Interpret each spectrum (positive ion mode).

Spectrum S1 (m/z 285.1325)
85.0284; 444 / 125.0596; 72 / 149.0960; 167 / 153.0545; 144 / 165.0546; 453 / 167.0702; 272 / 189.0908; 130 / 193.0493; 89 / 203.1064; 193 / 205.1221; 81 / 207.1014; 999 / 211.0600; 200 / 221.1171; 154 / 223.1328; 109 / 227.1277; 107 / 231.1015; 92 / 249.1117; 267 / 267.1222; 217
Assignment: Likely formula C14H20O6 ([M+H]+, ion C14H21O6+). Confidence 0.99. tR 193 s.
Annotated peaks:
  267.1222: C14H19O5+ loss of H2O
  249.1117: C14H17O4+ loss of 2 H2O
  231.1015: C14H15O3+ loss of 3 H2O
  227.1277: C12H19O4+ loss of C2H2O2
  223.1328: C13H19O3+ loss of CH2O3
  221.1171: C13H17O3+ loss of CH2O2 + H2O
  211.0600: C10H11O5+ loss of C4H10O
  207.1014: C12H15O3+ loss of C2H6O3
  205.1221: C13H17O2+ loss of CH4O4
  203.1064: C13H15O2+ loss of CH6O4
  189.0908: C12H13O2+ loss of C2H8O4
  167.0702: C9H11O3+
  165.0546: C9H9O3+
  153.0545: C8H9O3+
  149.0960: C10H13O+
  125.0596: C7H9O2+
  85.0284: C4H5O2+
Ranked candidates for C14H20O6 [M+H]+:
  Cc1c(CCCC(C)O)oc(CCC(=O)O)c1C(=O)O, p=0.21
  none of these, p=0.79

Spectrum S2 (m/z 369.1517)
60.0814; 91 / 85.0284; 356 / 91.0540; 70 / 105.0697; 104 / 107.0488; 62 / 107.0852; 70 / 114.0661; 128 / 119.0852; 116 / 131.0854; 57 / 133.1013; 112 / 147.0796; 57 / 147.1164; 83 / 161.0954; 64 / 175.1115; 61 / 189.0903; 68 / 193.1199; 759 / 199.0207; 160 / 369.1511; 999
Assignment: Likely formula C16H26O8 ([M+Na]+, ion C16H26NaO8+). Confidence 0.97. tR 194 s.
Annotated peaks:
  369.1511: C16H26NaO8+ precursor
  199.0207: C6H8NaO6+
  193.1199: C10H18NaO2+
  189.0903: C12H13O2+
  175.1115: C12H15O+
  161.0954: C11H13O+
  147.1164: C11H15+
  147.0796: C10H11O+
  133.1013: C10H13+
  131.0854: C10H11+
  119.0852: C9H11+
  107.0852: C8H11+
  107.0488: C7H7O+
  105.0697: C8H9+
  91.0540: C7H7+
  85.0284: C4H5O2+

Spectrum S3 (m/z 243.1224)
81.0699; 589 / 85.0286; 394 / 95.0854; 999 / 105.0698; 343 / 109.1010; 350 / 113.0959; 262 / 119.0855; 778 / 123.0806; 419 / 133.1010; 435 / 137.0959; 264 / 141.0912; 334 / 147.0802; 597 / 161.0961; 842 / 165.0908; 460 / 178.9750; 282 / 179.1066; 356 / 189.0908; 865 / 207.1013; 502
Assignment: Likely formula C12H18O5 ([M+H]+, ion C12H19O5+). Confidence 0.83. tR 194 s.
Annotated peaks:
  207.1013: C12H15O3+ loss of 2 H2O
  189.0908: C12H13O2+ loss of 3 H2O
  179.1066: C11H15O2+ loss of CH2O2 + H2O
  165.0908: C10H13O2+ loss of C2H6O3
  161.0961: C11H13O+ loss of CH6O4
  147.0802: C10H11O+ loss of C2H8O4
  141.0912: C8H13O2+
  137.0959: C9H13O+
  133.1010: C10H13+
  123.0806: C8H11O+
  119.0855: C9H11+
  113.0959: C7H13O+
  109.1010: C8H13+
  105.0698: C8H9+
  95.0854: C7H11+
  85.0286: C4H5O2+
  81.0699: C6H9+

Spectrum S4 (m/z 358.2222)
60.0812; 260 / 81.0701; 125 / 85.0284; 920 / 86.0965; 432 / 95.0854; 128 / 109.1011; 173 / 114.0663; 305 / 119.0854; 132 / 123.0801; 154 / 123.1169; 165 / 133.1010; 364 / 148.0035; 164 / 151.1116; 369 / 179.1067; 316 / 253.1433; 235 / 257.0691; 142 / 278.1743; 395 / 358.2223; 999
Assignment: Fragments are those of a acylcarnitine. Mass fits CAR 11:2;O2, C18H31NO6, as [M+H]+. tR 194 s.
Annotated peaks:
  358.2223: C18H32NO6+ precursor
  278.1743: C16H24NO3+ loss of C2H8O3
  253.1433: C14H21O4+
  179.1067: C11H15O2+
  151.1116: C10H15O+
  133.1010: C10H13+
  123.1169: C9H15+
  123.0801: C8H11O+
  119.0854: C9H11+
  109.1011: C8H13+
  95.0854: C7H11+
  86.0965: C5H12N+
  85.0284: C4H5O2+
  81.0701: C6H9+
  60.0812: C3H10N+

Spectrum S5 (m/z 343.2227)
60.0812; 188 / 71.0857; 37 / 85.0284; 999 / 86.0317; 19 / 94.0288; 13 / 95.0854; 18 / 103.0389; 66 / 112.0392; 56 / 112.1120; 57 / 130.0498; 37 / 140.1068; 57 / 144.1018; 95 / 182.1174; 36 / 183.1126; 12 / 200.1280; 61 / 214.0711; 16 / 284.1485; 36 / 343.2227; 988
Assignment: Level 3: related to CAR 8:1, with +C2H3NO (+57.0215 Da). (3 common, 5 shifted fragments) Formula C17H30N2O5, [M+H]+. The formula is firmer than the structure. tR 194 s.
Annotated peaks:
  343.2227: C17H31N2O5+ precursor
  284.1485: C14H22NO5+ loss of C3H9N
  200.1280: C10H18NO3+
  182.1174: C10H16NO2+
  144.1018: C7H14NO2+
  130.0498: C5H8NO3+
  112.0392: C5H6NO2+
  85.0284: C4H5O2+
  60.0812: C3H10N+

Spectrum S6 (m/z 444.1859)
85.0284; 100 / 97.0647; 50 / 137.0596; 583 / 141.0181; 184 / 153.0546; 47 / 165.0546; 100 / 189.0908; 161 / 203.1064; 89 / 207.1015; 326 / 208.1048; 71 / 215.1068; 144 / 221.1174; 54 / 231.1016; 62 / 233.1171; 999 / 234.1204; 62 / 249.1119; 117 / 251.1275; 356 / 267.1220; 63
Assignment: Likely formula C20H26O10 ([M+NH4]+, ion C20H30NO10+). Class: Organooxygen compounds. Confidence 0.97. tR 194 s.
Annotated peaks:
  267.1220: C14H19O5+
  251.1275: C14H19O4+
  249.1119: C14H17O4+
  233.1171: C14H17O3+
  231.1016: C14H15O3+
  221.1174: C13H17O3+
  215.1068: C14H15O2+
  207.1015: C12H15O3+
  203.1064: C13H15O2+
  189.0908: C12H13O2+
  165.0546: C9H9O3+
  153.0546: C8H9O3+
  141.0181: C6H5O4+
  137.0596: C8H9O2+
  97.0647: C6H9O+
  85.0284: C4H5O2+
Ranked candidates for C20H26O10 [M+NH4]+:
  delta-CEHC glucuronide, Cc1cc(OC2OC(C(=O)O)C(O)C(O)C2O)cc2c1OC(C)(CCC(=O)O)CC2, p=0.13
  none of these, p=0.87

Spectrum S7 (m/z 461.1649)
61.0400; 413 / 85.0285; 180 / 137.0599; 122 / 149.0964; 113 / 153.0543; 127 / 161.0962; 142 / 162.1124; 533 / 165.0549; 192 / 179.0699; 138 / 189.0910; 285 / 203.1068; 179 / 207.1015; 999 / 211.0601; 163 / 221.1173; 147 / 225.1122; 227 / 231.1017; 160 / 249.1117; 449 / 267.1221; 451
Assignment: Likely formula C20H28O12 ([M+H]+, ion C20H29O12+). Confidence 0.92. tR 195 s.
Annotated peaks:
  267.1221: C14H19O5+
  249.1117: C14H17O4+
  231.1017: C14H15O3+
  225.1122: C12H17O4+
  221.1173: C13H17O3+
  211.0601: C10H11O5+
  207.1015: C12H15O3+
  203.1068: C13H15O2+
  189.0910: C12H13O2+
  179.0699: C10H11O3+
  165.0549: C9H9O3+
  161.0962: C11H13O+
  153.0543: C8H9O3+
  149.0964: C10H13O+
  137.0599: C8H9O2+
  85.0285: C4H5O2+

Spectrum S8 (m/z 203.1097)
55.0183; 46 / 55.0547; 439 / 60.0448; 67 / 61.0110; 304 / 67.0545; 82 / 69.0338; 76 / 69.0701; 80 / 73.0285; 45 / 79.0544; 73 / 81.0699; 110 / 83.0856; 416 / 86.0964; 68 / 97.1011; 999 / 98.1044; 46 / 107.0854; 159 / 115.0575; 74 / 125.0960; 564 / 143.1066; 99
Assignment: The ion is C10H19O2S+. Confidence 0.98. tR 195 s.
Annotated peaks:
  143.1066: C8H15O2+ loss of C2H4S
  125.0960: C8H13O+ loss of C2H6OS
  115.0575: C6H11S+ loss of C4H8O2
  107.0854: C8H11+ loss of C2H8O2S
  97.1011: C7H13+
  83.0856: C6H11+
  81.0699: C6H9+
  79.0544: C6H7+
  73.0285: C3H5O2+
  69.0701: C5H9+
  69.0338: C4H5O+
  67.0545: C5H7+
  61.0110: C2H5S+
  55.0547: C4H7+
  55.0183: C3H3O+

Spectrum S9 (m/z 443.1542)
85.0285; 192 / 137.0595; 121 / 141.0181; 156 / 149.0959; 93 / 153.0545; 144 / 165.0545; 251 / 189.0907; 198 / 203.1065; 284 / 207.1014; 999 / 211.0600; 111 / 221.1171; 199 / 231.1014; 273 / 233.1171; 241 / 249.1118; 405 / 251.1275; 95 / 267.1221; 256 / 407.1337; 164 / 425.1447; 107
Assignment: The ion is C20H27O11+. Confidence 0.99. tR 195 s.
Annotated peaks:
  425.1447: C20H25O10+ loss of H2O
  407.1337: C20H23O9+ loss of 2 H2O
  267.1221: C14H19O5+
  251.1275: C14H19O4+
  249.1118: C14H17O4+
  233.1171: C14H17O3+
  231.1014: C14H15O3+
  221.1171: C13H17O3+
  211.0600: C10H11O5+
  207.1014: C12H15O3+
  203.1065: C13H15O2+
  189.0907: C12H13O2+
  165.0545: C9H9O3+
  153.0545: C8H9O3+
  149.0959: C10H13O+
  141.0181: C6H5O4+
  137.0595: C8H9O2+
  85.0285: C4H5O2+

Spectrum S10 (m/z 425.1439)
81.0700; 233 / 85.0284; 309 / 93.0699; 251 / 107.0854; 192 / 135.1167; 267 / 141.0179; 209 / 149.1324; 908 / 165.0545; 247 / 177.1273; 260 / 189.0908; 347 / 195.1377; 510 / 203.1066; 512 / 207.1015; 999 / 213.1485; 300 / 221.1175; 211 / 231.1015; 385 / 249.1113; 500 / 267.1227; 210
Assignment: Tentative composition C20H25O10+. Confidence 0.63. tR 196 s.
Annotated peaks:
  267.1227: C14H19O5+
  249.1113: C14H17O4+
  231.1015: C14H15O3+
  221.1175: C13H17O3+
  213.1485: C12H21O3+
  207.1015: C12H15O3+
  203.1066: C13H15O2+
  195.1377: C12H19O2+
  189.0908: C12H13O2+
  177.1273: C12H17O+
  165.0545: C9H9O3+
  149.1324: C11H17+
  141.0179: C6H5O4+
  135.1167: C10H15+
  107.0854: C8H11+
  93.0699: C7H9+
  85.0284: C4H5O2+
  81.0700: C6H9+

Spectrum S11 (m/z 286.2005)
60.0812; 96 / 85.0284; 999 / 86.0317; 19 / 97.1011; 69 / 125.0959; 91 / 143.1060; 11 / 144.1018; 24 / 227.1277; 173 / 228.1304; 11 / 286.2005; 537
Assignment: The ion is C15H28NO4+. Class: Fatty Acyls. Confidence 1.00. tR 196 s.
Annotated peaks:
  286.2005: C15H28NO4+ precursor
  227.1277: C12H19O4+ loss of C3H9N
  125.0959: C8H13O+
  97.1011: C7H13+
  85.0284: C4H5O2+
  60.0812: C3H10N+

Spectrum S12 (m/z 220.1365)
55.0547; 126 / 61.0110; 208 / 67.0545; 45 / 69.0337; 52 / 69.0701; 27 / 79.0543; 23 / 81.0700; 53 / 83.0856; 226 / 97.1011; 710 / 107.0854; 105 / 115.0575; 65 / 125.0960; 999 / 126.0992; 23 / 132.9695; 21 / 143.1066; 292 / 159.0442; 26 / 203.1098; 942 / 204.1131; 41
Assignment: The ion is C10H22NO2S+. Class: Lactones. Confidence 0.96. tR 196 s.
Annotated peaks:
  203.1098: C10H19O2S+ loss of NH3
  143.1066: C8H15O2+ loss of C2H7NS
  125.0960: C8H13O+ loss of C2H9NOS
  115.0575: C6H11S+
  107.0854: C8H11+
  97.1011: C7H13+
  83.0856: C6H11+
  81.0700: C6H9+
  69.0337: C4H5O+
  67.0545: C5H7+
  61.0110: C2H5S+
  55.0547: C4H7+

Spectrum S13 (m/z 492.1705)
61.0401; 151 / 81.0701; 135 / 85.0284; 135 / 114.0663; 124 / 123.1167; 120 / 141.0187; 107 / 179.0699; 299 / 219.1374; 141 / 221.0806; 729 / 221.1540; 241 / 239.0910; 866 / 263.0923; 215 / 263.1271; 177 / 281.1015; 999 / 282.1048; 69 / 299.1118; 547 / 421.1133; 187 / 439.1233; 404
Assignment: Likely formula C20H26O13 ([M+NH4]+, ion C20H30NO13+). Confidence 0.95. tR 196 s.
Annotated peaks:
  439.1233: C20H23O11+ loss of 2 H2O + NH3
  421.1133: C20H21O10+ loss of H9NO3
  299.1118: C14H19O7+
  281.1015: C14H17O6+
  263.1271: C15H19O4+
  263.0923: C14H15O5+
  239.0910: C12H15O5+
  221.1540: C14H21O2+
  221.0806: C12H13O4+
  219.1374: C14H19O2+
  179.0699: C10H11O3+
  141.0187: C6H5O4+
  123.1167: C9H15+
  85.0284: C4H5O2+
  81.0701: C6H9+

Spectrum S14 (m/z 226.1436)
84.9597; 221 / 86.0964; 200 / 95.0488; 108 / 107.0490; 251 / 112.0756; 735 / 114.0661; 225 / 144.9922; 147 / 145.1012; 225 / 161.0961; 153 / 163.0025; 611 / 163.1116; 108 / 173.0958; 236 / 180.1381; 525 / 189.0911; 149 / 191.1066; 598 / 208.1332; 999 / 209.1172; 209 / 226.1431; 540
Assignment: Likely formula C12H19NO3 ([M+H]+, ion C12H20NO3+). Confidence 0.97. tR 197 s.
Annotated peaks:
  226.1431: C12H20NO3+ precursor
  209.1172: C12H17O3+ loss of NH3
  208.1332: C12H18NO2+ loss of H2O
  191.1066: C12H15O2+ loss of H2O + NH3
  180.1381: C11H18NO+ loss of CH2O2
  173.0958: C12H13O+ loss of 2 H2O + NH3
  163.1116: C11H15O+ loss of CH5NO2
  161.0961: C11H13O+ loss of CH7NO2
  145.1012: C11H13+ loss of CH7NO3
  112.0756: C6H10NO+
  107.0490: C7H7O+
  95.0488: C6H7O+
  86.0964: C5H12N+

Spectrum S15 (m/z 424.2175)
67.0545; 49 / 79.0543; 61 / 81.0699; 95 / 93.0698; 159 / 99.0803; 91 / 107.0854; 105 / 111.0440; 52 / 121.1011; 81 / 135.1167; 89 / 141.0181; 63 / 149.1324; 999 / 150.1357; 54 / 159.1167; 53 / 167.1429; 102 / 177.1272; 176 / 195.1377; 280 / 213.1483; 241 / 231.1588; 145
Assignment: Likely formula C18H30O10 ([M+NH4]+, ion C18H34NO10+). Confidence 1.00. tR 197 s.
Annotated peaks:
  231.1588: C12H23O4+
  213.1483: C12H21O3+
  195.1377: C12H19O2+
  177.1272: C12H17O+
  167.1429: C11H19O+
  159.1167: C12H15+
  149.1324: C11H17+
  141.0181: C6H5O4+
  135.1167: C10H15+
  121.1011: C9H13+
  111.0440: C6H7O2+
  107.0854: C8H11+
  99.0803: C6H11O+
  93.0698: C7H9+
  81.0699: C6H9+
  79.0543: C6H7+
  67.0545: C5H7+

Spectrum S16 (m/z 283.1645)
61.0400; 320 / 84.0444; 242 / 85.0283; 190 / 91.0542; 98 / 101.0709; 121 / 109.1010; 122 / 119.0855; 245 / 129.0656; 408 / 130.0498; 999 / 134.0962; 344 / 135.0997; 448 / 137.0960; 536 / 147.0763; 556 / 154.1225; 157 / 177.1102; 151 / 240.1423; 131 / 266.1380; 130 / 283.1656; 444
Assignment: The ion is C14H23N2O4+. Class: Carboxylic acids and derivatives. Confidence 0.99. tR 197 s.
Annotated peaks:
  283.1656: C14H23N2O4+ precursor
  266.1380: C14H20NO4+ loss of NH3
  154.1225: C9H16NO+
  147.0763: C5H11N2O3+
  137.0960: C9H13O+
  134.0962: C9H12N+
  130.0498: C5H8NO3+
  129.0656: C5H9N2O2+
  119.0855: C9H11+
  109.1010: C8H13+
  101.0709: C4H9N2O+
  91.0542: C7H7+
  85.0283: C4H5O2+
  84.0444: C4H6NO+

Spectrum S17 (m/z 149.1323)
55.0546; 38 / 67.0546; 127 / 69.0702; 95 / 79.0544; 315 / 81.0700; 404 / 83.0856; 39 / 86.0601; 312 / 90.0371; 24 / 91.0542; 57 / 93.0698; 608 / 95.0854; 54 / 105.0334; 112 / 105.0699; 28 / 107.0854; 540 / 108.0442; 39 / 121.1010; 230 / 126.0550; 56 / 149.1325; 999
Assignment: The ion is C11H17+. May be an in-source fragment. Confidence 1.00. tR 198 s.
Annotated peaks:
  149.1325: C11H17+ precursor
  121.1010: C9H13+ loss of C2H4
  107.0854: C8H11+ loss of C3H6
  105.0699: C8H9+ loss of C3H8
  95.0854: C7H11+ loss of C4H6
  93.0698: C7H9+ loss of C4H8
  91.0542: C7H7+ loss of C4H10
  83.0856: C6H11+ loss of C5H6
  81.0700: C6H9+ loss of C5H8
  79.0544: C6H7+ loss of C5H10
  69.0702: C5H9+ loss of C6H8
  67.0546: C5H7+ loss of C6H10
  55.0546: C4H7+ loss of C7H10

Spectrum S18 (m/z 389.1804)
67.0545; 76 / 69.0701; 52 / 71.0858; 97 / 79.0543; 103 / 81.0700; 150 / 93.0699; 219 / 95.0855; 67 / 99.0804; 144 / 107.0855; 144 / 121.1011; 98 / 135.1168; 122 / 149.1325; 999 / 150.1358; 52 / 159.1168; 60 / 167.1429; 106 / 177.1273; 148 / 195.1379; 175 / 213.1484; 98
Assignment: The ion is C18H29O9+. Confidence 0.99. tR 199 s.
Annotated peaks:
  213.1484: C12H21O3+
  195.1379: C12H19O2+
  177.1273: C12H17O+
  167.1429: C11H19O+
  159.1168: C12H15+
  149.1325: C11H17+
  135.1168: C10H15+
  121.1011: C9H13+
  107.0855: C8H11+
  99.0804: C6H11O+
  95.0855: C7H11+
  93.0699: C7H9+
  81.0700: C6H9+
  79.0543: C6H7+
  71.0858: C5H11+
  69.0701: C5H9+
  67.0545: C5H7+

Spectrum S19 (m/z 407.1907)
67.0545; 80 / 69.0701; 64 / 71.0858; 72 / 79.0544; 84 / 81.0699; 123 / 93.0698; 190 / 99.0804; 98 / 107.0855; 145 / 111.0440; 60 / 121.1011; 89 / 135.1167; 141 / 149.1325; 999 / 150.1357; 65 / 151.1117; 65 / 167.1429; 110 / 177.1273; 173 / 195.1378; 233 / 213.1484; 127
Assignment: The ion is C18H31O10+. Confidence 0.99. tR 199 s.
Annotated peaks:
  213.1484: C12H21O3+
  195.1378: C12H19O2+
  177.1273: C12H17O+
  167.1429: C11H19O+
  151.1117: C10H15O+
  149.1325: C11H17+
  135.1167: C10H15+
  121.1011: C9H13+
  111.0440: C6H7O2+
  107.0855: C8H11+
  99.0804: C6H11O+
  93.0698: C7H9+
  81.0699: C6H9+
  79.0544: C6H7+
  71.0858: C5H11+
  69.0701: C5H9+
  67.0545: C5H7+

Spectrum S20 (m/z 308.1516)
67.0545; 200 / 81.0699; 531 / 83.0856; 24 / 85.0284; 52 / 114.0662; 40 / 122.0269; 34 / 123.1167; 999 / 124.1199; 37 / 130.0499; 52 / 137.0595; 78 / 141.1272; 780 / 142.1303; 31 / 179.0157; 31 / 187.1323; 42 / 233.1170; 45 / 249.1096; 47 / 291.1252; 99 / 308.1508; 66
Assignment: The ion is C13H26NO5S+. Confidence 0.95. tR 200 s.
Annotated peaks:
  308.1508: C13H26NO5S+ precursor
  291.1252: C13H23O5S+ loss of NH3
  187.1323: C10H19O3+
  141.1272: C9H17O+
  137.0595: C8H9O2+
  130.0499: C5H8NO3+
  123.1167: C9H15+
  85.0284: C4H5O2+
  81.0699: C6H9+
  67.0545: C5H7+

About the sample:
Sample origin: Homo sapiens
Acquired on: Q Exactive
Sample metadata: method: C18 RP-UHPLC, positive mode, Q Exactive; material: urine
Title: IIN - Seed Urine Data
MassIVE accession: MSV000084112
